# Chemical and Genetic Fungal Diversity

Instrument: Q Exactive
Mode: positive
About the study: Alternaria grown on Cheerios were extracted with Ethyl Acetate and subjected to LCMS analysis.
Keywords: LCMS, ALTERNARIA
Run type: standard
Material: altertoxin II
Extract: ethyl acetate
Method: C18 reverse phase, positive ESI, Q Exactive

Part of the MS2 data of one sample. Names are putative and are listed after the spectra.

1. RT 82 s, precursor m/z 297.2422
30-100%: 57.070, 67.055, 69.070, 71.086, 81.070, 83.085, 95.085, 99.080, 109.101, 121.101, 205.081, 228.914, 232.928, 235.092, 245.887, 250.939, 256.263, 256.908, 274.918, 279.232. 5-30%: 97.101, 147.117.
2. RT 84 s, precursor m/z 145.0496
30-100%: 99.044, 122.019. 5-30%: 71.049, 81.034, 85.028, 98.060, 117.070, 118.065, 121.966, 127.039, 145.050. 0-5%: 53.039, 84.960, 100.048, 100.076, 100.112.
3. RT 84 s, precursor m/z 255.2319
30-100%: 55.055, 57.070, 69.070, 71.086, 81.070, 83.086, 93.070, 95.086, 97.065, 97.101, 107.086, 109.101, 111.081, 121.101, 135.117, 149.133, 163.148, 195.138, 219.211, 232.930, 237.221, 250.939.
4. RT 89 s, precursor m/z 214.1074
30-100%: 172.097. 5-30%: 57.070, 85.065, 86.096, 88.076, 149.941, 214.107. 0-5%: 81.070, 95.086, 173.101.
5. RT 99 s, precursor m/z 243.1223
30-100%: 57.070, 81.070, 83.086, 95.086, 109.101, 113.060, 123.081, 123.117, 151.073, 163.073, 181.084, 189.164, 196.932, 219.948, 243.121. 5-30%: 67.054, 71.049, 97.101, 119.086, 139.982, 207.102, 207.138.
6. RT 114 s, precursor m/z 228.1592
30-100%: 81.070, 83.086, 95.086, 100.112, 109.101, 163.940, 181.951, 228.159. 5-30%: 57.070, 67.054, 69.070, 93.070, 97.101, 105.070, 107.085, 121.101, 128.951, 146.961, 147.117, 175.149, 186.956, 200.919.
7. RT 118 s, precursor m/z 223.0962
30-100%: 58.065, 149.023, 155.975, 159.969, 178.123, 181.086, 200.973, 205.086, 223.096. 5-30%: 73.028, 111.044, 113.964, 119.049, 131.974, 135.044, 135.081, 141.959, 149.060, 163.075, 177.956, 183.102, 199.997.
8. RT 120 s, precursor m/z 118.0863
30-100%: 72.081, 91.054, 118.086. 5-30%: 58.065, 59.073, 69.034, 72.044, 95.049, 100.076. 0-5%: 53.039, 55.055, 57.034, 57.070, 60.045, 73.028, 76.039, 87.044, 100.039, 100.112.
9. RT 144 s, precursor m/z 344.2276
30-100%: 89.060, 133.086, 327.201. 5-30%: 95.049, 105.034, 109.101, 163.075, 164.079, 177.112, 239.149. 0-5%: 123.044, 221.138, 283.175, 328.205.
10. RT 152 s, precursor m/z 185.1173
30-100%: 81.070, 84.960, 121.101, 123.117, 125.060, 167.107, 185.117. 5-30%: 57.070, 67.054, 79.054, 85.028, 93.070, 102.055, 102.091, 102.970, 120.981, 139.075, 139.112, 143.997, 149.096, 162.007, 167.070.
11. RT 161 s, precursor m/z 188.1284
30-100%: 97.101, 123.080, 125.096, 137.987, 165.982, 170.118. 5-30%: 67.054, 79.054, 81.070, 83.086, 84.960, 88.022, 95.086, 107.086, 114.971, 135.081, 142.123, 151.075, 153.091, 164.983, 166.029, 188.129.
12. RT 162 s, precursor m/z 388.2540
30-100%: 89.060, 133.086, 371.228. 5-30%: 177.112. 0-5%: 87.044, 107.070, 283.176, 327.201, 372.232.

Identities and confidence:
1 (297.2422): The ion is C18H33O3+.
Peak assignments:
- 279.232 C18H31O2+ (H2O lost)
- 147.117 C11H15+
- 121.101 C9H13+
- 109.101 C8H13+
- 99.080 C6H11O+
- 97.101 C7H13+
- 95.085 C7H11+
- 83.085 C6H11+
- 81.070 C6H9+
- 71.086 C5H11+
- 69.070 C5H9+
- 67.055 C5H7+
- 57.070 C4H9+
2 (145.0496): The ion is C6H9O4+.
Peak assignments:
- 145.050 precursor
- 127.039 C6H7O3+ (H2O lost)
- 99.044 C5H7O2+ (CH2O2 lost)
- 85.028 C4H5O2+ (C2H4O2 lost)
- 81.034 C5H5O+ (CH2O2 + H2O lost)
- 71.049 C4H7O+ (C2H2O3 lost)
3 (255.2319): The ion is C16H31O2+.
Peak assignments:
- 237.221 C16H29O+ (H2O lost)
- 219.211 C16H27+ (2 H2O lost)
- 135.117 C10H15+
- 121.101 C9H13+
- 111.081 C7H11O+
- 109.101 C8H13+
- 107.086 C8H11+
- 97.101 C7H13+
- 97.065 C6H9O+
- 95.086 C7H11+
- 93.070 C7H9+
- 83.086 C6H11+
- 81.070 C6H9+
- 71.086 C5H11+
- 69.070 C5H9+
- 57.070 C4H9+
- 55.055 C4H7+
4 (214.1074): The ion is C10H16NO4+.
Peak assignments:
- 214.107 precursor
- 172.097 C8H14NO3+ (C2H2O lost)
- 95.086 C7H11+
- 88.076 C4H10NO+
- 86.096 C5H12N+
- 85.065 C5H9O+
- 57.070 C4H9+
5 (243.1223): The ion is C12H19O5+. Another ion of the same compound would help confirm this.
Peak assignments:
- 243.121 precursor
- 207.102 C12H15O3+ (2 H2O lost)
- 123.117 C9H15+
- 123.081 C8H11O+
- 119.086 C9H11+
- 113.060 C6H9O2+
- 109.101 C8H13+
- 97.101 C7H13+
- 95.086 C7H11+
- 83.086 C6H11+
- 81.070 C6H9+
- 71.049 C4H7O+
- 67.054 C5H7+
- 57.070 C4H9+
6 (228.1592): The ion is C12H22NO3+.
Peak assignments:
- 228.159 precursor
- 147.117 C11H15+ (CH7NO3 lost)
- 121.101 C9H13+
- 109.101 C8H13+
- 107.085 C8H11+
- 105.070 C8H9+
- 97.101 C7H13+
- 95.086 C7H11+
- 93.070 C7H9+
- 83.086 C6H11+
- 81.070 C6H9+
- 69.070 C5H9+
- 67.054 C5H7+
- 57.070 C4H9+
7 (223.0962): The ion is C12H15O4+.
Peak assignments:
- 223.096 precursor
- 205.086 C12H13O3+ (H2O lost)
- 181.086 C10H13O3+ (C2H2O lost)
- 163.075 C10H11O2+ (C2H4O2 lost)
- 149.060 C9H9O2+ (C3H6O2 lost)
- 149.023 C8H5O3+ (C4H10O lost)
- 135.081 C9H11O+ (C3H4O3 lost)
- 135.044 C8H7O2+ (C4H8O2 lost)
- 119.049 C8H7O+
- 111.044 C6H7O2+
- 73.028 C3H5O2+
8 (118.0863): The ion is C5H12NO2+.
Peak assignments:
- 118.086 precursor
- 100.076 C5H10NO+ (H2O lost)
- 76.039 C2H6NO2+ (C3H6 lost)
- 72.081 C4H10N+ (CH2O2 lost)
- 72.044 C3H6NO+ (C2H6O lost)
- 69.034 C4H5O+ (CH7NO lost)
- 60.045 C2H6NO+ (C3H6O lost)
- 58.065 C3H8N+ (C2H4O2 lost)
- 55.055 C4H7+ (CH5NO2 lost)
9 (344.2276): heptaethylene glycol, OCCOCCOCCOCCOCCOCCOCCO; C14H30O8, [M+NH4]+. No standard was run.
Possible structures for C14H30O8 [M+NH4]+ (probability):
- heptaethylene glycol, OCCOCCOCCOCCOCCOCCOCCO (94%)
- none of these (6%)
Peak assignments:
- 327.201 C14H31O8+ (NH3 lost)
- 239.149 C10H23O6+
- 177.112 C8H17O4+
- 163.075 C10H11O2+
- 133.086 C6H13O3+
- 123.044 C7H7O2+
- 109.101 C8H13+
- 105.034 C7H5O+
- 95.049 C6H7O+
- 89.060 C4H9O2+
10 (185.1173): Ion C10H17O3+, likely [M+H]+ of C10H16O3; structure open.
Peak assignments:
- 185.117 precursor
- 167.107 C10H15O2+ (H2O lost)
- 149.096 C10H13O+ (2 H2O lost)
- 139.112 C9H15O+ (CH2O2 lost)
- 139.075 C8H11O2+ (C2H6O lost)
- 125.060 C7H9O2+ (C3H8O lost)
- 123.117 C9H15+ (CH2O3 lost)
- 121.101 C9H13+ (CH2O2 + H2O lost)
- 93.070 C7H9+ (C3H8O3 lost)
- 85.028 C4H5O2+
- 81.070 C6H9+
- 79.054 C6H7+
- 67.054 C5H7+
- 57.070 C4H9+
11 (188.1284): The ion is C9H18NO3+.
Peak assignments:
- 188.129 precursor
- 170.118 C9H16NO2+ (H2O lost)
- 153.091 C9H13O2+ (H2O + NH3 lost)
- 142.123 C8H16NO+ (CH2O2 lost)
- 135.081 C9H11O+ (2 H2O + NH3 lost)
- 125.096 C8H13O+ (CH5NO2 lost)
- 123.080 C8H11O+ (CH7NO2 lost)
- 107.086 C8H11+ (CH7NO3 lost)
- 97.101 C7H13+ (C2H5NO3 lost)
- 95.086 C7H11+ (C2H7NO3 lost)
- 83.086 C6H11+
- 81.070 C6H9+
- 79.054 C6H7+
- 67.054 C5H7+
12 (388.2540): Octaethylene glycol, OCCOCCOCCOCCOCCOCCOCCOCCO; C16H34O9, [M+NH4]+. No standard was run.
Possible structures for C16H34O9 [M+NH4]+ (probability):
- Octaethylene glycol, OCCOCCOCCOCCOCCOCCOCCOCCO (91%)
- none of these (9%)
Peak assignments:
- 371.228 C16H35O9+ (NH3 lost)
- 283.176 C12H27O7+
- 177.112 C8H17O4+
- 133.086 C6H13O3+
- 89.060 C4H9O2+
